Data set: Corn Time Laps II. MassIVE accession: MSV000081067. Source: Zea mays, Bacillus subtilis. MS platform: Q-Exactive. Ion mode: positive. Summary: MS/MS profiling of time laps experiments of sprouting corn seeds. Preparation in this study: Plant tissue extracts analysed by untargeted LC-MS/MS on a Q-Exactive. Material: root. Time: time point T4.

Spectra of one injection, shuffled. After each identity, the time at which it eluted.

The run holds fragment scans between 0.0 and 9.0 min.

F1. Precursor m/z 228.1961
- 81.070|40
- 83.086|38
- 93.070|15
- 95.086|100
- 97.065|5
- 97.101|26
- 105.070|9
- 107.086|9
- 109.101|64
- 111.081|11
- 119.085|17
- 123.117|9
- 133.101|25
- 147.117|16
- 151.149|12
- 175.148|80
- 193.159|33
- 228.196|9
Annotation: Composition C13H26NO2+; not identified further. Class: Fatty Acyls. Retention time: 4.12 min.
Annotated peaks: m/z 81.070 C6H9+; m/z 83.086 C6H11+; m/z 93.070 C7H9+; m/z 95.086 C7H11+; m/z 97.065 C6H9O+; m/z 97.101 C7H13+; m/z 105.070 C8H9+; m/z 107.086 C8H11+; m/z 109.101 C8H13+; m/z 111.081 C7H11O+; m/z 119.085 C9H11+; m/z 123.117 C9H15+; m/z 133.101 C10H13+ loss of C3H13NO2; m/z 147.117 C11H15+ loss of C2H11NO2; m/z 151.149 C11H19+ loss of C2H7NO2; m/z 175.148 C13H19+ loss of 2 H2O + NH3; m/z 193.159 C13H21O+ loss of H2O + NH3; m/z 228.196 C13H26NO2+ (precursor)

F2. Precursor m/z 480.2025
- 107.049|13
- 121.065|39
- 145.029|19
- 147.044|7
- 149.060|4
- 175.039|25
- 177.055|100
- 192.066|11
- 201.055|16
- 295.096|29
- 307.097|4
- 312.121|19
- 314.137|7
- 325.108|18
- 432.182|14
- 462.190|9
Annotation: Likely formula C27H29NO7 ([M+H]+, ion C27H30NO7+). Retention time: 3.10 min.
Ranked candidates for C27H29NO7 [M+H]+: COc1cc(C=CC(=O)NCCc2ccc(O)cc2)ccc1OC(CO)C(O)c1ccc(O)cc1 (in silico), p=16%; not listed, p=84%
Annotated peaks: m/z 107.049 C7H7O+; m/z 121.065 C8H9O+; m/z 145.029 C9H5O2+; m/z 147.044 C9H7O2+; m/z 149.060 C9H9O2+; m/z 175.039 C10H7O3+; m/z 177.055 C10H9O3+; m/z 192.066 C10H10NO3+; m/z 201.055 C12H9O3+; m/z 295.096 C18H15O4+; m/z 307.097 C19H15O4+; m/z 312.121 C15H20O7+•; m/z 325.108 C19H17O5+; m/z 432.182 C26H26NO5+ loss of CH4O2; m/z 462.190 C27H28NO6+ loss of H2O

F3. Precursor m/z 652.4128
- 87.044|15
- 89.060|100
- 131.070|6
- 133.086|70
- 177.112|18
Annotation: Level 3: C28H58O15 | [M+NH4]+ | HO-PEG14-OH or isomer | OCCOCCOCCOCCOCCOCCOCCOCCOCCOCCOCCOCCOCCOCCO. Retention time: 2.55 min.
Annotated peaks: m/z 87.044 C4H7O2+; m/z 89.060 C4H9O2+; m/z 131.070 C6H11O3+; m/z 133.086 C6H13O3+; m/z 177.112 C8H17O4+

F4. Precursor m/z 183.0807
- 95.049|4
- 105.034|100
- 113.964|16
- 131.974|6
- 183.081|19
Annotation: Best structure, with high confidence: Benzophenone, O=C(c1ccccc1)c1ccccc1 (C13H10O, [M+H]+). Class: Benzene and substituted derivatives. Retention time: 4.72 min.
Ranked candidates for C13H10O [M+H]+: Benzophenone, O=C(c1ccccc1)c1ccccc1, p=93%; not listed, p=7%
Annotated peaks: m/z 95.049 C6H7O+ loss of C7H4; m/z 105.034 C7H5O+ benzoyl; m/z 183.081 C13H11O+ (precursor)

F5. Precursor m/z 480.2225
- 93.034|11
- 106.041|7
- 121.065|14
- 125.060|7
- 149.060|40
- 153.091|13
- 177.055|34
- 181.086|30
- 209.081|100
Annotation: Likely formula C24H30O9 ([M+NH4]+, ion C24H34NO9+). Retention time: 2.37 min.
Annotated peaks: m/z 93.034 C6H5O+; m/z 121.065 C8H9O+; m/z 125.060 C7H9O2+; m/z 149.060 C9H9O2+; m/z 153.091 C9H13O2+; m/z 177.055 C10H9O3+; m/z 181.086 C10H13O3+; m/z 209.081 C11H13O4+

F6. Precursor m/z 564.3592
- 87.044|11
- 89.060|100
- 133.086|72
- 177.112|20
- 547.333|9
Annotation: [M+NH4]+ of dodecaethylene glycol (C24H50O13); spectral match. OCCOCCOCCOCCOCCOCCOCCOCCOCCOCCOCCOCCO. Belongs to Organic oxygen compounds / Organooxygen compounds. Retention time: 2.42 min.
Annotated peaks: m/z 87.044 C4H7O2+; m/z 89.060 C4H9O2+; m/z 133.086 C6H13O3+; m/z 177.112 C8H17O4+; m/z 547.333 C24H51O13+ loss of NH3

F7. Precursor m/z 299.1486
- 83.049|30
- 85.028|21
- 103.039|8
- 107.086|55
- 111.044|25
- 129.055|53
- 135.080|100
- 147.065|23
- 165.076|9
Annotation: Likely formula C15H22O6 ([M+H]+, ion C15H23O6+). Retention time: 2.62 min.
Ranked candidates for C15H22O6 [M+H]+: Cc1ccc(C2OCC(O)C(C(O)C(O)CO)O2)cc1C, p=17%; Cc1ccc(C2OC(CO)C(O)C(C(O)CO)O2)cc1C, p=8%; Cc1ccc(C2OCC(O)C(C(O)C(O)CO)O2)c(C)c1, p=6%; not listed, p=69%
Annotated peaks: m/z 83.049 C5H7O+; m/z 85.028 C4H5O2+; m/z 103.039 C4H7O3+; m/z 107.086 C8H11+; m/z 111.044 C6H7O2+; m/z 129.055 C6H9O3+; m/z 135.080 C9H11O+; m/z 147.065 C6H11O4+; m/z 165.076 C6H13O5+

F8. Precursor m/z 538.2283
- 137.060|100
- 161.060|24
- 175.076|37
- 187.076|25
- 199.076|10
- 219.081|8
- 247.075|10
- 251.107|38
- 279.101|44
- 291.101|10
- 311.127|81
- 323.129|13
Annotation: Tentative: Dehydrodiconiferyl alcohol 4-O-beta-D-glucopyranoside (C26H32O11, [M+NH4]+), COc1cc(C2Oc3c(OC)cc(C=CCO)cc3C2CO)ccc1OC1OC(CO)C(O)C(O)C1O, or a close isomer. (Phenylpropanoids and polyketides > 2-arylbenzofuran flavonoids). Retention time: 2.67 min.
Annotated peaks: m/z 137.060 C8H9O2+; m/z 161.060 C10H9O2+; m/z 175.076 C11H11O2+; m/z 187.076 C12H11O2+; m/z 199.076 C13H11O2+; m/z 219.081 C16H11O+; m/z 247.075 C17H11O2+; m/z 251.107 C17H15O2+; m/z 279.101 C18H15O3+; m/z 291.101 C19H15O3+; m/z 311.127 C19H19O4+

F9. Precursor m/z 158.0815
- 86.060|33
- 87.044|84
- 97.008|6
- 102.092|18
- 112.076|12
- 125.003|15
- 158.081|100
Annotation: Tentative composition C7H12NO3+. Retention time: 4.54 min.
Annotated peaks: m/z 86.060 C4H8NO+ loss of C3H4O2; m/z 87.044 C4H7O2+ loss of C3H5NO; m/z 102.092 C5H12NO+ loss of C2O2; m/z 112.076 C6H10NO+ loss of CH2O2; m/z 158.081 C7H12NO3+ (precursor)

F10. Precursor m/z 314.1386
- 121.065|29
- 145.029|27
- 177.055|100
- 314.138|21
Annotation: [M+H]+ of feruloyltyramine (C18H19NO4); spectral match. c1c(C=CC(=O)NCCc2ccc(O)cc2)ccc(O)c1OC. Belongs to Benzenoids > Phenols. Retention time: 3.15 min.
Annotated peaks: m/z 121.065 C8H9O+; m/z 145.029 C9H5O2+; m/z 177.055 C10H9O3+ feruloyl acylium; m/z 314.138 C18H20NO4+ (precursor)

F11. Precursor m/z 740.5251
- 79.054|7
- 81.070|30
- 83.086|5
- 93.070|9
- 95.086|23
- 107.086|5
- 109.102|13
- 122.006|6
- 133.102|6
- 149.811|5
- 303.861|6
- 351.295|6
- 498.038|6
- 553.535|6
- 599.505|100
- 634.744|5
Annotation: Level 3: PE 36:4 | C41H74NO8P | [M+H]+. Retention time: 3.76 min.
Annotated peaks: m/z 79.054 C6H7+; m/z 81.070 C6H9+; m/z 83.086 C6H11+; m/z 93.070 C7H9+; m/z 95.086 C7H11+; m/z 107.086 C8H11+; m/z 109.102 C8H13+; m/z 133.102 C10H13+; m/z 553.535 C39H69O+; m/z 599.505 C39H67O4+

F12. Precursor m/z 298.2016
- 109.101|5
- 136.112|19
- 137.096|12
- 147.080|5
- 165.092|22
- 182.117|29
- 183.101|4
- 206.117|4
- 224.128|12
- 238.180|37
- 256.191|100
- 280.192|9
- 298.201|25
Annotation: Tentative composition C16H28NO4+. Retention time: 4.22 min.
Annotated peaks: m/z 109.101 C8H13+; m/z 136.112 C9H14N+; m/z 137.096 C9H13O+; m/z 147.080 C10H11O+; m/z 165.092 C10H13O2+; m/z 182.117 C10H16NO2+; m/z 183.101 C10H15O3+; m/z 224.128 C12H18NO3+ loss of C4H10O; m/z 238.180 C14H24NO2+ loss of C2H4O2; m/z 256.191 C14H26NO3+ loss of C2H2O; m/z 280.192 C16H26NO3+ loss of H2O; m/z 298.201 C16H28NO4+ (precursor)

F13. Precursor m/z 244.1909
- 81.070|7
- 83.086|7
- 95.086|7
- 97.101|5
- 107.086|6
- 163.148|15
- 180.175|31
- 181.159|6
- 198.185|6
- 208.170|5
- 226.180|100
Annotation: Likely formula C13H25NO3 ([M+H]+, ion C13H26NO3+). Class: Fatty Acyls. Retention time: 3.73 min.
Ranked candidates for C13H25NO3 [M+H]+: 13-amino-13-oxotridecanoic acid, NC(=O)CCCCCCCCCCCC(=O)O (in silico), p=21%; not listed, p=79%
Annotated peaks: m/z 81.070 C6H9+; m/z 83.086 C6H11+; m/z 95.086 C7H11+; m/z 97.101 C7H13+; m/z 107.086 C8H11+; m/z 163.148 C12H19+ loss of CH7NO3; m/z 180.175 C12H22N+ loss of CH2O2 + H2O; m/z 181.159 C12H21O+ loss of CH5NO2; m/z 198.185 C12H24NO+ loss of CH2O2; m/z 208.170 C13H22NO+ loss of 2 H2O; m/z 226.180 C13H24NO2+ loss of H2O

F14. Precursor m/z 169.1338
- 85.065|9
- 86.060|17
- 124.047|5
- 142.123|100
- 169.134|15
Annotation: Likely formula C9H16N2O ([M+H]+, ion C9H17N2O+). Retention time: 2.33 min.
Ranked candidates for C9H16N2O [M+H]+: 4-butylmorpholine-3-carbonitrile, CCCCN1CCOCC1C#N, p=30%; not listed, p=70%
Annotated peaks: m/z 85.065 C5H9O+ loss of C4H8N2; m/z 86.060 C4H8NO+ loss of C5H9N; m/z 142.123 C8H16NO+ loss of HCN; m/z 169.134 C9H17N2O+ (precursor)

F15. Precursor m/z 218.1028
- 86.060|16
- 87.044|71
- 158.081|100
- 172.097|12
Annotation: Likely formula C9H15NO5 ([M+H]+, ion C9H16NO5+). Class: Carboxylic acids and derivatives. Retention time: 4.59 min.
Ranked candidates for C9H15NO5 [M+H]+: CC(=O)OCCN1CC(O)CC1C(=O)O (in silico), p=7%; 2-[2-acetyloxyethyl(formyl)amino]ethyl acetate, CC(=O)OCCN(C=O)CCOC(C)=O, p=4%; not listed, p=89%
Annotated peaks: m/z 86.060 C4H8NO+; m/z 87.044 C4H7O2+; m/z 158.081 C7H12NO3+ loss of C2H4O2; m/z 172.097 C8H14NO3+ loss of CH2O2

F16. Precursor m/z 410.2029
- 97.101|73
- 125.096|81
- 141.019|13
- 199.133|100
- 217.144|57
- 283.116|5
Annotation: Likely formula C17H28O10 ([M+NH4]+, ion C17H32NO10+). Retention time: 2.95 min.
Annotated peaks: m/z 97.101 C7H13+; m/z 125.096 C8H13O+; m/z 141.019 C6H5O4+; m/z 199.133 C11H19O3+; m/z 217.144 C11H21O4+

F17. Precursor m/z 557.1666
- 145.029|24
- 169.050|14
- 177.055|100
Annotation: Composition C28H29O12+; not identified further. Class: Cinnamic acids and derivatives. Retention time: 4.13 min.
Annotated peaks: m/z 145.029 C9H5O2+; m/z 169.050 C8H9O4+; m/z 177.055 C10H9O3+

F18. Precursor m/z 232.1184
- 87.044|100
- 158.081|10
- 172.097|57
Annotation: Likely formula C10H17NO5 ([M+H]+, ion C10H18NO5+). Class: Carboxylic acids and derivatives. Retention time: 4.55 min.
Ranked candidates for C10H17NO5 [M+H]+: 2-[acetyl(2-acetyloxyethyl)amino]ethyl acetate, CC(=O)OCCN(CCOC(C)=O)C(C)=O, p=51%; not listed, p=49%
Annotated peaks: m/z 87.044 C4H7O2+; m/z 158.081 C7H12NO3+ loss of C3H6O2; m/z 172.097 C8H14NO3+ loss of C2H4O2

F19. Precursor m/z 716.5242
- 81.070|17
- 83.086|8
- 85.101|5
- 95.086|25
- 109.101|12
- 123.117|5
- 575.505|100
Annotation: Fragments are those of a phosphatidylethanolamine. Mass fits PE 34:2, C39H74NO8P, as [M+H]+. Retention time: 4.39 min.
Annotated peaks: m/z 81.070 C6H9+; m/z 83.086 C6H11+; m/z 85.101 C6H13+; m/z 95.086 C7H11+; m/z 109.101 C8H13+; m/z 123.117 C9H15+; m/z 575.505 C37H67O4+

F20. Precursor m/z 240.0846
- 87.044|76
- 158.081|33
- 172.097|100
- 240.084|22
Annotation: Likely formula C9H15NO5 ([M+Na]+, ion C9H15NNaO5+). Class: Carboxylic acids and derivatives. This ion alone may not settle the call. Retention time: 4.07 min.
Annotated peaks: m/z 87.044 C4H7O2+; m/z 158.081 C7H12NO3+ loss of C2H3NaO2; m/z 172.097 C8H14NO3+ loss of CHNaO2; m/z 240.084 C9H15NNaO5+ (precursor)

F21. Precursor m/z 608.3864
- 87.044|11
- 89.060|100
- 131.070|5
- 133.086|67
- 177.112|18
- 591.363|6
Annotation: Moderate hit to HO-PEG13-OH, O(CCOCCOCCOCCOCCOCCO)CCOCCOCCOCCOCCOCCOCCO; C26H54O14 as [M+NH4]+. The formula is firmer than the structure. Retention time: 2.48 min.
Annotated peaks: m/z 87.044 C4H7O2+; m/z 89.060 C4H9O2+; m/z 133.086 C6H13O3+; m/z 177.112 C8H17O4+

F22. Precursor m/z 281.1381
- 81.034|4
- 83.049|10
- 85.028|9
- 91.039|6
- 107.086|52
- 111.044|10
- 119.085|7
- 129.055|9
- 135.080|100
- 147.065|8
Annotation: Composition C15H21O5+; not identified further. Retention time: 4.82 min.
Ranked candidates for C15H22O6 [M+H-H2O]+: Cc1ccc(C2OC(CO)C(O)C(C(O)CO)O2)cc1C, p=9%; Cc1ccc(C2OCC(O)C(C(O)C(O)CO)O2)c(C)c1, p=5%; not listed, p=86%
Annotated peaks: m/z 81.034 C5H5O+; m/z 83.049 C5H7O+; m/z 85.028 C4H5O2+; m/z 91.039 C3H7O3+; m/z 107.086 C8H11+; m/z 111.044 C6H7O2+; m/z 119.085 C9H11+; m/z 129.055 C6H9O3+; m/z 135.080 C9H11O+; m/z 147.065 C6H11O4+

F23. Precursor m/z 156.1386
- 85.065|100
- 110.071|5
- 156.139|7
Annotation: Composition C9H18NO+; not identified further. Retention time: 2.88 min.
Annotated peaks: m/z 85.065 C5H9O+ loss of C4H9N; m/z 156.139 C9H18NO+ (precursor)

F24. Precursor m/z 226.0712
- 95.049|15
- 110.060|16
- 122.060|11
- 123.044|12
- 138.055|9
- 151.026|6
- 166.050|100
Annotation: Composition C10H12NO5+; not identified further. Retention time: 2.37 min.
Annotated peaks: m/z 95.049 C6H7O+; m/z 110.060 C6H8NO+; m/z 122.060 C7H8NO+; m/z 123.044 C7H7O2+; m/z 138.055 C7H8NO2+ loss of C3H4O3; m/z 166.050 C8H8NO3+ loss of C2H4O2

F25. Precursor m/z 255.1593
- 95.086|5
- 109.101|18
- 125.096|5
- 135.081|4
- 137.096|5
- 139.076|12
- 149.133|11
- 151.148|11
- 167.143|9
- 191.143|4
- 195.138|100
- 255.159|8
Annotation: Likely formula C14H22O4 ([M+H]+, ion C14H23O4+). Retention time: 4.16 min.
Annotated peaks: m/z 95.086 C7H11+; m/z 109.101 C8H13+; m/z 125.096 C8H13O+; m/z 135.081 C9H11O+; m/z 137.096 C9H13O+; m/z 139.076 C8H11O2+; m/z 149.133 C11H17+; m/z 151.148 C11H19+; m/z 167.143 C11H19O+ loss of C3H4O3; m/z 191.143 C13H19O+ loss of CH2O2 + H2O; m/z 195.138 C12H19O2+ loss of C2H4O2; m/z 255.159 C14H23O4+ (precursor)

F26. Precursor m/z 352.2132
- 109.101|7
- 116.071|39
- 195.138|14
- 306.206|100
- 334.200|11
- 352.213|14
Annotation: Likely formula C19H29NO5 ([M+H]+, ion C19H30NO5+). Class: Carboxylic acids and derivatives. Retention time: 3.93 min.
Annotated peaks: m/z 109.101 C8H13+; m/z 116.071 C5H10NO2+; m/z 195.138 C12H19O2+; m/z 306.206 C18H28NO3+ loss of CH2O2; m/z 352.213 C19H30NO5+ (precursor)

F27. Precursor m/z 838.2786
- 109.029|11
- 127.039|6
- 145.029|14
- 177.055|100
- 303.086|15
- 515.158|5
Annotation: [M+NH4]+ of C38H44O20: Smiglaside C (Not validated), COc1cc(C=CC(=O)OCC2OC(CO)(OC3OC(COC(C)=O)C(OC(C)=O)C(O)C3OC(C)=O)C(OC(=O)C=Cc3ccc(O)c(OC)c3)C2O)ccc1O, or an isomer much like it. Class: Carboxylic acids and derivatives. Retention time: 3.70 min.
Ranked candidates for C38H44O20 [M+NH4]+: Smiglaside C (Not validated), COc1cc(C=CC(=O)OCC2OC(CO)(OC3OC(COC(C)=O)C(OC(C)=O)C(O)C3OC(C)=O)C(OC(=O)C=Cc3ccc(O)c(OC)c3)C2O)ccc1O, p=35%; COc1cc(C=CC(=O)OCC2OC(COC(C)=O)(OC3OC(COC(C)=O)C(O)C(O)C3O)C(OC(=O)C=Cc3ccc(O)c(OC)c3)C2OC(C)=O)ccc1O, p=3%; not listed, p=62%
Annotated peaks: m/z 109.029 C6H5O2+; m/z 127.039 C6H7O3+; m/z 145.029 C9H5O2+; m/z 177.055 C10H9O3+; m/z 303.086 C16H15O6+
